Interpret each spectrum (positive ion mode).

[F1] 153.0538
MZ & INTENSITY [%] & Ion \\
55.0179 & 6 & C3H3O+ \\
67.0540 & 2 &  \\
79.0538 & 7 & C6H7+ \\
81.0694 & 2 &  \\
83.0487 & 4 &  \\
91.0537 & 1 &  \\
93.0694 & 13 &  \\
95.0486 & 7 & C6H7O+ \\
97.0643 & 44 & C6H9O+ \\
107.0486 & 2 &  \\
107.0850 & 10 &  \\
109.0643 & 2 &  \\
111.0435 & 10 & C6H7O2+ \\
111.0799 & 4 &  \\
125.0591 & 100 & C7H9O2+ \\
125.0950 & 2 &  \\
126.0625 & 2 &  \\
130.0159 & 2 &  \\
135.0435 & 1 &  \\
135.0797 & 13 &  \\
143.0696 & 10 &  \\
153.0538 & 29 & C8H9O3+ (precursor) \\
-> Ion formula C8H9O3+; adduct and structure open. Eluted at 210 s.

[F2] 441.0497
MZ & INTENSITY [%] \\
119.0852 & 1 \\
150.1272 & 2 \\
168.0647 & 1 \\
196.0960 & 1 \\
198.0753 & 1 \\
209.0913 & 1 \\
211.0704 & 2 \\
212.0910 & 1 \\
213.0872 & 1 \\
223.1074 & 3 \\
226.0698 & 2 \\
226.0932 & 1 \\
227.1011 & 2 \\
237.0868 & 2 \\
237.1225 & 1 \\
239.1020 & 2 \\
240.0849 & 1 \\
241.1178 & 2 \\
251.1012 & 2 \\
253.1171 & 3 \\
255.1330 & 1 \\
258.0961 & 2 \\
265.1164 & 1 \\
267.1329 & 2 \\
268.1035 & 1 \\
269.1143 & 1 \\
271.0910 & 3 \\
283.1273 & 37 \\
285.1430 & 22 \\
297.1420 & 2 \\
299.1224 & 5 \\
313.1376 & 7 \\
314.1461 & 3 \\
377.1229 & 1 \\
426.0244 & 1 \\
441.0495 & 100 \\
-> Unknown. Eluted at 198 s.

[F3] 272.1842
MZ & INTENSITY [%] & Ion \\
58.0651 & 92 & C3H8N+ \\
70.0649 & 2 &  \\
81.0695 & 7 & C6H9+ \\
84.0804 & 8 & C5H10N+ \\
86.0959 & 2 &  \\
95.0851 & 2 &  \\
109.0644 & 1 &  \\
111.0436 & 2 &  \\
115.0383 & 7 & C5H7O3+ \\
123.1162 & 31 & C9H15+ \\
125.0592 & 2 &  \\
131.0852 & 2 &  \\
133.0491 & 2 &  \\
140.1428 & 10 & C9H18N+ \\
152.0698 & 2 &  \\
153.0902 & 2 &  \\
166.0858 & 2 &  \\
177.0905 & 1 &  \\
191.1061 & 3 &  \\
194.0795 & 3 &  \\
209.0798 & 2 &  \\
212.0904 & 3 &  \\
219.1002 & 3 &  \\
222.0753 & 1 &  \\
226.1049 & 3 &  \\
236.0977 & 2 &  \\
237.0750 & 2 &  \\
237.1110 & 8 &  \\
240.0857 & 2 &  \\
240.1223 & 2 &  \\
254.1041 & 2 &  \\
254.1382 & 2 &  \\
254.1743 & 1 &  \\
255.0863 & 2 &  \\
255.1215 & 6 &  \\
272.1849 & 100 & C14H26NO4+ (precursor) \\
-> C14H26NO4+; most likely C14H25NO4 as [M+H]+. No structure assigned. Likely class: Fatty Acyls. Eluted at 207 s.
Chance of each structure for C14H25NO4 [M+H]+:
  25% COC(=O)CCC(=O)OC1CC(C)(C)NC(C)(C)C1
  23% CC1(C)CC(OC(=O)CCCC(=O)O)CC(C)(C)N1
  4% CC(CC(=O)OC1CC(C)(C)NC(C)(C)C1)C(=O)O
  48% not listed

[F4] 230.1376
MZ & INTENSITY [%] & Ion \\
70.0649 & 3 &  \\
71.0488 & 4 &  \\
81.0331 & 1 &  \\
84.0803 & 3 &  \\
91.0537 & 26 & C7H7+ \\
93.0695 & 2 &  \\
95.0486 & 31 & C6H7O+ \\
97.0643 & 10 & C6H9O+ \\
99.0435 & 72 & C5H7O2+ \\
105.0693 & 3 &  \\
107.0852 & 3 &  \\
111.0436 & 1 &  \\
117.0691 & 3 &  \\
121.1005 & 2 &  \\
131.0849 & 14 & C10H11+ \\
133.1005 & 2 &  \\
135.0798 & 12 & C9H11O+ \\
137.0587 & 2 &  \\
149.0954 & 42 & C10H13O+ \\
152.0789 & 2 &  \\
153.0901 & 3 &  \\
155.0693 & 4 &  \\
159.0797 & 3 &  \\
166.0940 & 4 &  \\
167.1060 & 4 & C10H15O2+ \\
170.0799 & 5 & C8H12NO3+ \\
177.0901 & 72 & C11H13O2+ \\
194.0893 & 2 &  \\
195.1007 & 88 & C11H15O3+ \\
198.0542 & 2 &  \\
198.0755 & 2 &  \\
198.1114 & 1 &  \\
212.1040 & 2 &  \\
212.1274 & 1 &  \\
212.1640 & 2 &  \\
213.1110 & 100 & C11H17O4+ \\
-> C11H20NO4+; most likely C11H16O4 as [M+NH4]+. No structure assigned. Eluted at 209 s.
Chance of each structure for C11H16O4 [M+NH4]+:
  27% 1-(2-methyl-5-oxooxolan-2-yl)hexane-2,5-dione, CC(=O)CCC(=O)CC1(C)CCC(=O)O1
  73% not listed

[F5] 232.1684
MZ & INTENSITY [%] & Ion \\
95.0849 & 1 & C7H11+ \\
96.0805 & 1 &  \\
134.0957 & 3 & C9H12N+ \\
141.0906 & 1 &  \\
154.1582 & 1 &  \\
158.0955 & 4 & C11H12N+ \\
159.1020 & 1 &  \\
172.0865 & 1 &  \\
172.1111 & 9 & C12H14N+ \\
176.1057 & 1 & C11H14NO+ \\
186.1268 & 10 & C13H16N+ \\
197.1642 & 1 &  \\
213.9683 & 1 &  \\
214.1579 & 18 & C15H20N+ \\
214.9626 & 3 &  \\
215.0881 & 1 &  \\
215.1274 & 1 &  \\
215.1744 & 1 &  \\
232.1685 & 100 & C15H22NO+ (precursor) \\
-> C15H22NO+; most likely C15H21NO as [M+H]+. No structure assigned. Eluted at 199 s.

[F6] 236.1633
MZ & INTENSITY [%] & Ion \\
84.0804 & 1 &  \\
91.0537 & 40 & C7H7+ \\
101.0592 & 35 & C5H9O2+ \\
114.0907 & 1 &  \\
115.0747 & 1 &  \\
136.1112 & 1 &  \\
144.1012 & 12 & C7H14NO2+ \\
148.0751 & 1 &  \\
162.0907 & 1 &  \\
164.1056 & 1 &  \\
164.1427 & 3 & C11H18N+ \\
175.0983 & 1 &  \\
176.0689 & 1 &  \\
176.1055 & 2 & C11H14NO+ \\
178.1585 & 1 &  \\
190.0846 & 2 &  \\
190.1214 & 4 & C12H16NO+ \\
191.1041 & 1 &  \\
195.0771 & 1 &  \\
200.1421 & 1 &  \\
204.0640 & 3 &  \\
204.1011 & 2 &  \\
208.0956 & 1 &  \\
218.0818 & 2 &  \\
218.1165 & 8 &  \\
218.1525 & 5 & C14H20NO+ \\
218.1892 & 1 &  \\
236.1638 & 100 & C14H22NO2+ (precursor) \\
-> Ion formula C14H22NO2+; adduct and structure open. Eluted at 201 s.
Chance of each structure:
  24% benzyl-(4-methoxy-4-oxobutyl)-dimethylazanium, COC(=O)CCC[N+](C)(C)Cc1ccccc1 as [M]+
  5% 5-(1-phenylpropan-2-ylamino)pentanoic acid, CC(Cc1ccccc1)NCCCCC(=O)O as [M+H]+
  71% not listed

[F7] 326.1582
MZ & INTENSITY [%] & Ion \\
80.0491 & 9 & C5H6N+ \\
88.0388 & 33 & C3H6NO2+ \\
95.0850 & 10 & C7H11+ \\
102.0544 & 11 & C4H8NO2+ \\
126.0544 & 11 & C6H8NO2+ \\
138.0907 & 6 & C8H12NO+ \\
152.0700 & 7 & C8H10NO2+ \\
161.0950 & 10 & C11H13O+ \\
175.1109 & 5 & C12H15O+ \\
182.1531 & 32 & C11H20NO+ \\
191.1056 & 9 & C12H15O2+ \\
193.1212 & 6 & C12H17O2+ \\
202.1217 & 11 & C13H16NO+ \\
203.1054 & 7 & C13H15O2+ \\
209.0315 & 6 & C9H7NO5+• \\
220.1321 & 15 & C13H18NO2+ \\
230.1159 & 6 & C14H16NO2+ \\
248.0900 & 7 & C13H14NO4+ \\
248.1266 & 12 & C14H18NO3+ \\
252.1410 & 8 &  \\
262.1062 & 6 & C14H16NO4+ \\
262.1419 & 7 & C15H20NO3+ \\
266.1374 & 53 & C14H20NO4+ \\
267.1646 & 10 &  \\
280.1166 & 8 & C14H18NO5+ \\
280.1528 & 16 & C15H22NO4+ \\
290.1009 & 5 &  \\
290.1368 & 6 & C16H20NO4+ \\
291.1219 & 7 & C16H19O5+ \\
294.0930 & 5 &  \\
308.1115 & 20 &  \\
308.1483 & 17 & C16H22NO5+ \\
308.1847 & 9 &  \\
309.1359 & 7 &  \\
311.1534 & 11 &  \\
326.1599 & 100 & C16H24NO6+ (precursor) \\
-> C16H24NO6+; most likely C16H23NO6 as [M+H]+. No structure assigned. Eluted at 202 s.

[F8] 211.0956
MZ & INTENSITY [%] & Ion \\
55.0179 & 3 &  \\
67.0540 & 2 &  \\
79.0538 & 4 &  \\
81.0695 & 10 & C6H9+ \\
83.0487 & 6 & C5H7O+ \\
91.0538 & 5 & C7H7+ \\
93.0694 & 4 & C7H9+ \\
95.0487 & 10 & C6H7O+ \\
95.0850 & 5 & C7H11+ \\
99.0435 & 6 & C5H7O2+ \\
105.0694 & 10 & C8H9+ \\
107.0850 & 5 & C8H11+ \\
109.0643 & 92 & C7H9O+ \\
111.0435 & 43 & C6H7O2+ \\
119.0849 & 11 & C9H11+ \\
121.1003 & 3 &  \\
123.0798 & 21 & C8H11O+ \\
126.0543 & 3 &  \\
133.0643 & 9 & C9H9O+ \\
137.0592 & 4 & C8H9O2+ \\
137.0956 & 7 & C9H13O+ \\
147.0797 & 26 & C10H11O+ \\
151.0396 & 3 &  \\
151.0746 & 89 & C9H11O2+ \\
153.0538 & 78 & C8H9O3+ \\
165.0539 & 3 &  \\
165.0902 & 100 & C10H13O2+ \\
165.1367 & 3 &  \\
169.0848 & 8 & C9H13O3+ \\
175.0745 & 9 & C11H11O2+ \\
179.0684 & 3 &  \\
179.1171 & 6 &  \\
183.1008 & 10 & C10H15O3+ \\
193.0849 & 49 & C11H13O3+ \\
193.1689 & 8 &  \\
211.0949 & 21 & C11H15O4+ (precursor) \\
-> Ion formula C11H15O4+; adduct and structure open. Eluted at 209 s.

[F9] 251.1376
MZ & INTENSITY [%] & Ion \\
59.0491 & 2 &  \\
84.0439 & 1 &  \\
87.0436 & 3 &  \\
89.0592 & 2 &  \\
91.0537 & 5 & C7H7+ \\
92.0570 & 3 &  \\
104.0701 & 7 & C4H10NO2+ \\
105.0694 & 8 & C8H9+ \\
109.0644 & 1 &  \\
120.0802 & 100 & C8H10N+ \\
122.0958 & 4 & C8H12N+ \\
135.0799 & 2 &  \\
145.1004 & 1 &  \\
147.0797 & 1 &  \\
149.0958 & 1 &  \\
150.0907 & 2 &  \\
159.0796 & 2 &  \\
159.1198 & 2 &  \\
163.0742 & 2 &  \\
164.1064 & 2 &  \\
177.0888 & 2 &  \\
178.0858 & 1 &  \\
187.0741 & 1 &  \\
191.0675 & 2 &  \\
191.1188 & 3 &  \\
205.0834 & 3 &  \\
205.1346 & 2 &  \\
206.0804 & 1 &  \\
206.1165 & 6 & C12H16NO2+ \\
219.1120 & 15 & C12H15N2O2+ \\
219.1491 & 1 &  \\
233.0792 & 1 &  \\
233.0937 & 1 &  \\
233.1293 & 5 &  \\
234.1112 & 8 & C13H16NO3+ \\
251.1380 & 71 & C13H19N2O3+ (precursor) \\
-> Ion formula C13H19N2O3+; adduct and structure open. Likely class: Carboxylic acids and derivatives. Eluted at 206 s.

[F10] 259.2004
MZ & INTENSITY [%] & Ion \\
69.0696 & 9 & C5H9+ \\
79.0540 & 2 &  \\
96.0803 & 5 & C6H10N+ \\
97.0643 & 4 & C6H9O+ \\
114.0907 & 58 & C6H12NO+ \\
125.0591 & 1 &  \\
129.0903 & 14 & C7H13O2+ \\
146.1168 & 42 & C7H16NO2+ \\
156.1379 & 2 &  \\
209.1640 & 1 &  \\
227.1739 & 7 & C12H23N2O2+ \\
241.1894 & 3 &  \\
242.1737 & 82 & C13H24NO3+ \\
259.2004 & 100 & C13H27N2O3+ (precursor) \\
-> C13H27N2O3+; most likely C13H26N2O3 as [M+H]+. No structure assigned. Likely class: Fatty Acyls. Eluted at 203 s.
Chance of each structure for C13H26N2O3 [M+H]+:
  21% methyl 6-(6-aminohexanoylamino)hexanoate, COC(=O)CCCCCNC(=O)CCCCCN (in silico)
  79% not listed

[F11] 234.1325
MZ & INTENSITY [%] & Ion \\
83.0850 & 15 & C6H11+ \\
93.0695 & 5 & C7H9+ \\
100.0750 & 4 &  \\
107.0851 & 6 & C8H11+ \\
109.1005 & 6 & C8H13+ \\
111.0434 & 29 & C6H7O2+ \\
111.0800 & 37 & C7H11O+ \\
113.0592 & 7 & C6H9O2+ \\
121.0644 & 6 & C8H9O+ \\
125.0590 & 5 & C7H9O2+ \\
125.0955 & 32 & C8H13O+ \\
127.0746 & 11 & C7H11O2+ \\
129.0904 & 18 & C7H13O2+ \\
135.0795 & 8 & C9H11O+ \\
139.0748 & 25 & C8H11O2+ \\
143.1060 & 12 & C8H15O2+ \\
149.0595 & 7 & C9H9O2+ \\
153.0902 & 38 & C9H13O2+ \\
163.0743 & 7 & C10H11O2+ \\
167.0695 & 33 & C9H11O3+ \\
171.1007 & 100 & C9H15O3+ \\
174.0536 & 4 &  \\
174.0907 & 4 &  \\
181.0850 & 26 & C10H13O3+ \\
185.0798 & 8 & C9H13O4+ \\
188.1060 & 4 &  \\
188.1422 & 9 &  \\
189.0902 & 4 &  \\
190.0854 & 6 &  \\
199.0955 & 74 & C10H15O4+ \\
202.0849 & 4 &  \\
203.1169 & 83 &  \\
216.0648 & 5 &  \\
216.0999 & 12 &  \\
216.1373 & 13 &  \\
217.1063 & 20 & C10H17O5+ \\
-> C10H20NO5+; most likely C10H16O5 as [M+NH4]+. No structure assigned. Eluted at 209 s.

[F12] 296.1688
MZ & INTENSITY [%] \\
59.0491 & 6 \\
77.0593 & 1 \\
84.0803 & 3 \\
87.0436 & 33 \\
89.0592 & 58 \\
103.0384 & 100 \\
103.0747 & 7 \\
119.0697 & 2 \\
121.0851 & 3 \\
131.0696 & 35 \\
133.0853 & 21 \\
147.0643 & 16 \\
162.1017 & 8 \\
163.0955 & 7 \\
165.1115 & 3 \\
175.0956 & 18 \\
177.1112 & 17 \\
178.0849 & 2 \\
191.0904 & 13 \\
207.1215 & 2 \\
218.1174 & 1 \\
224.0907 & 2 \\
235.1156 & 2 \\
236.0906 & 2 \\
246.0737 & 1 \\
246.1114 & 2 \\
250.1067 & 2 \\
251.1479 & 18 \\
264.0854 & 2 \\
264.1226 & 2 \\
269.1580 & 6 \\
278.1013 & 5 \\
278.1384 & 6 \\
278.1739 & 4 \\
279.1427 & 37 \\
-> Not annotated. Eluted at 204 s.

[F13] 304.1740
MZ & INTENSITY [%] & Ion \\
59.0492 & 6 & C3H7O+ \\
81.0695 & 8 & C6H9+ \\
85.0280 & 13 & C4H5O2+ \\
97.1008 & 7 & C7H13+ \\
101.0592 & 42 & C5H9O2+ \\
103.0385 & 52 & C4H7O3+ \\
109.0643 & 25 & C7H9O+ \\
111.0435 & 27 & C6H7O2+ \\
121.1006 & 25 & C9H13+ \\
123.0798 & 13 & C8H11O+ \\
123.1161 & 11 & C9H15+ \\
125.0591 & 21 & C7H9O2+ \\
127.0747 & 100 & C7H11O2+ \\
139.1111 & 48 & C9H15O+ \\
141.0906 & 6 & C8H13O2+ \\
157.1215 & 17 & C9H17O2+ \\
163.1108 & 5 & C11H15O+ \\
165.0902 & 24 & C10H13O2+ \\
167.1058 & 37 & C10H15O2+ \\
169.0851 & 65 & C9H13O3+ \\
181.1211 & 5 & C11H17O2+ \\
183.1007 & 13 & C10H15O3+ \\
185.1163 & 56 & C10H17O3+ \\
187.1108 & 7 & C13H15O+ \\
205.1212 & 11 & C13H17O2+ \\
223.0954 & 8 & C12H15O4+ \\
223.1314 & 8 & C13H19O3+ \\
233.1163 & 6 & C14H17O3+ \\
241.1059 & 8 & C12H17O5+ \\
251.0911 & 6 &  \\
251.1265 & 16 & C14H19O4+ \\
269.1006 & 12 &  \\
269.1368 & 25 & C14H21O5+ \\
286.1822 & 5 &  \\
287.1096 & 7 &  \\
287.1463 & 12 &  \\
-> Ion formula C14H26NO6+; adduct and structure open. Eluted at 207 s.

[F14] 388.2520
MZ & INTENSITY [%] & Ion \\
87.0437 & 3 &  \\
89.0592 & 100 & C4H9O2+ from *CCOCCO \\
131.0696 & 2 &  \\
133.0853 & 80 & C6H13O3+ from *CCOCCOCCO \\
177.1112 & 28 & C8H17O4+ from *CCOCCOCCOCCO \\
221.1373 & 4 &  \\
283.1737 & 4 & C12H27O7+ from *OCCOCCOCCOCCOCCOCCO \\
327.2007 & 4 &  \\
353.1225 & 1 &  \\
371.2257 & 43 & C16H35O9+ \\
-> C16H34O9, seen as [M+NH4]+; assigned to Octaethylene glycol, OCCOCCOCCOCCOCCOCCOCCOCCO. Likely class: Organooxygen compounds. Eluted at 205 s.
Chance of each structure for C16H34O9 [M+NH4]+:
  92% Octaethylene glycol, OCCOCCOCCOCCOCCOCCOCCOCCO
  8% not listed

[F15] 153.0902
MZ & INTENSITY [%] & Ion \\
53.0387 & 1 &  \\
55.0177 & 3 & C3H3O+ \\
67.0540 & 4 & C5H7+ \\
69.0332 & 2 &  \\
79.0538 & 8 & C6H7+ \\
81.0332 & 2 &  \\
81.0695 & 4 & C6H9+ \\
83.0487 & 2 &  \\
84.0110 & 1 &  \\
91.0538 & 6 & C7H7+ \\
93.0694 & 60 & C7H9+ \\
94.0725 & 1 &  \\
95.0487 & 24 & C6H7O+ \\
97.0642 & 4 & C6H9O+ \\
102.0214 & 2 &  \\
105.0692 & 2 &  \\
107.0486 & 3 & C7H7O+ \\
107.0850 & 59 & C8H11+ \\
108.0884 & 2 &  \\
109.0643 & 5 & C7H9O+ \\
109.1006 & 3 & C8H13+ \\
110.0300 & 2 &  \\
111.0436 & 4 & C6H7O2+ \\
111.0799 & 25 & C7H11O+ \\
111.9680 & 3 &  \\
112.0748 & 1 &  \\
117.0694 & 4 & C9H9+ \\
119.0351 & 2 &  \\
125.0591 & 4 & C7H9O2+ \\
125.0955 & 6 & C8H13O+ \\
130.0161 & 4 &  \\
135.0439 & 3 &  \\
135.0798 & 38 & C9H11O+ \\
136.0388 & 3 &  \\
136.0833 & 1 &  \\
153.0903 & 100 & C9H13O2+ (precursor) \\
-> Ion formula C9H13O2+; adduct and structure open. Possibly formed in the source. Eluted at 201 s.

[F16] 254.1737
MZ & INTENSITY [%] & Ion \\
72.0805 & 2 & C4H10N+ \\
81.0696 & 1 & C6H9+ \\
93.0694 & 1 & C7H9+ \\
96.0804 & 1 & C6H10N+ \\
101.0591 & 2 & C5H9O2+ \\
105.0695 & 1 & C8H9+ \\
107.0850 & 1 & C8H11+ \\
109.0640 & 1 & C7H9O+ \\
114.0908 & 3 & C6H12NO+ \\
117.0537 & 1 & C5H9O3+ \\
131.0697 & 1 & C6H11O3+ \\
133.1008 & 1 & C10H13+ \\
140.1062 & 1 & C8H14NO+ \\
150.0905 & 1 & C9H12NO+ \\
152.1061 & 2 & C9H14NO+ \\
164.1057 & 1 & C10H14NO+ \\
176.1426 & 1 & C12H18N+ \\
180.0994 & 1 &  \\
190.1213 & 1 & C12H16NO+ \\
190.1572 & 1 & C13H20N+ \\
194.0811 & 1 &  \\
194.1155 & 1 &  \\
194.1527 & 1 & C12H20NO+ \\
208.0948 & 2 &  \\
208.1316 & 1 & C12H18NO2+ \\
208.1687 & 1 & C13H22NO+ \\
209.1634 & 1 &  \\
218.1174 & 1 &  \\
218.1528 & 13 & C14H20NO+ \\
222.0748 & 1 &  \\
222.1103 & 1 &  \\
236.0907 & 2 &  \\
236.1277 & 2 &  \\
236.1632 & 14 & C14H22NO2+ \\
237.1078 & 1 &  \\
254.1737 & 100 & C14H24NO3+ (precursor) \\
-> C14H24NO3+; most likely C14H23NO3 as [M+H]+. No structure assigned. Eluted at 207 s.

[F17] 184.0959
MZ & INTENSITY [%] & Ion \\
67.0541 & 2 &  \\
69.0332 & 4 & C4H5O+ \\
79.0539 & 2 &  \\
81.0695 & 3 &  \\
82.0646 & 5 & C5H8N+ \\
83.0487 & 2 &  \\
85.0279 & 11 & C4H5O2+ \\
86.0313 & 2 &  \\
93.0694 & 2 &  \\
95.0849 & 2 &  \\
96.0802 & 4 &  \\
97.0643 & 5 & C6H9O+ \\
99.0435 & 3 &  \\
106.0646 & 4 &  \\
107.0486 & 2 &  \\
107.0852 & 2 &  \\
109.0642 & 3 &  \\
110.0594 & 100 & C6H8NO+ \\
111.0435 & 3 &  \\
124.0750 & 72 & C7H10NO+ \\
125.0590 & 44 & C7H9O2+ \\
126.1271 & 2 &  \\
127.0382 & 4 &  \\
134.0592 & 4 & C8H8NO+ \\
138.0905 & 4 &  \\
139.0747 & 6 & C8H11O2+ \\
142.0855 & 33 & C7H12NO2+ \\
152.0697 & 60 & C8H10NO2+ \\
153.0543 & 2 &  \\
156.1007 & 4 & C8H14NO2+ \\
166.0489 & 2 &  \\
166.0845 & 8 & C9H12NO2+ \\
166.1219 & 3 &  \\
166.1577 & 6 &  \\
167.0694 & 4 & C9H11O3+ \\
184.0959 & 74 & C9H14NO3+ (precursor) \\
-> C9H14NO3+; most likely C9H13NO3 as [M+H]+. No structure assigned. Eluted at 204 s.

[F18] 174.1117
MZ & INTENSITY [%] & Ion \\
57.0706 & 5 &  \\
59.0498 & 6 & C3H7O+ \\
69.0703 & 39 & C5H9+ \\
71.0496 & 7 & C4H7O+ \\
72.0812 & 4 & C4H10N+ \\
79.0539 & 6 & C6H7+ \\
81.0695 & 7 & C6H9+ \\
85.0643 & 5 & C5H9O+ \\
86.0675 & 4 &  \\
87.0435 & 6 & C4H7O2+ \\
93.0694 & 7 & C7H9+ \\
95.0850 & 10 & C7H11+ \\
96.0803 & 12 & C6H10N+ \\
97.0643 & 23 & C6H9O+ \\
101.0591 & 7 & C5H9O2+ \\
104.0701 & 20 & C4H10NO2+ \\
111.0799 & 41 & C7H11O+ \\
114.0629 & 6 &  \\
114.0908 & 43 & C6H12NO+ \\
114.1272 & 9 &  \\
117.0693 & 7 &  \\
119.0849 & 5 &  \\
121.1006 & 7 &  \\
124.0467 & 6 &  \\
124.0751 & 15 & C7H10NO+ \\
125.0591 & 82 & C7H9O2+ \\
128.0782 & 5 &  \\
129.0903 & 21 & C7H13O2+ \\
139.0747 & 5 & C8H11O2+ \\
142.0579 & 5 &  \\
142.0856 & 100 & C7H12NO2+ \\
143.0696 & 68 & C7H11O3+ \\
146.0593 & 6 &  \\
147.0797 & 8 &  \\
156.1000 & 4 &  \\
157.0845 & 10 & C8H13O3+ \\
-> C8H16NO3+; most likely C8H15NO3 as [M+H]+. No structure assigned. Eluted at 207 s.

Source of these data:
Source given for the study: environmental samples
Study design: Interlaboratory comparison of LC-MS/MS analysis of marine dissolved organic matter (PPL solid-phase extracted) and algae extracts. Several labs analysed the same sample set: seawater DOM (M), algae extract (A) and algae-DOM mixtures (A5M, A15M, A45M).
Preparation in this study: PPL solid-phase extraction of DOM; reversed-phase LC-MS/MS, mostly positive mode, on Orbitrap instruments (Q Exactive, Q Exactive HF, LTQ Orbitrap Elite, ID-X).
Sample metadata: material: algae extract 45% in marine DOM; extract: PPL solid-phase extraction; method: laboratory 30
Project: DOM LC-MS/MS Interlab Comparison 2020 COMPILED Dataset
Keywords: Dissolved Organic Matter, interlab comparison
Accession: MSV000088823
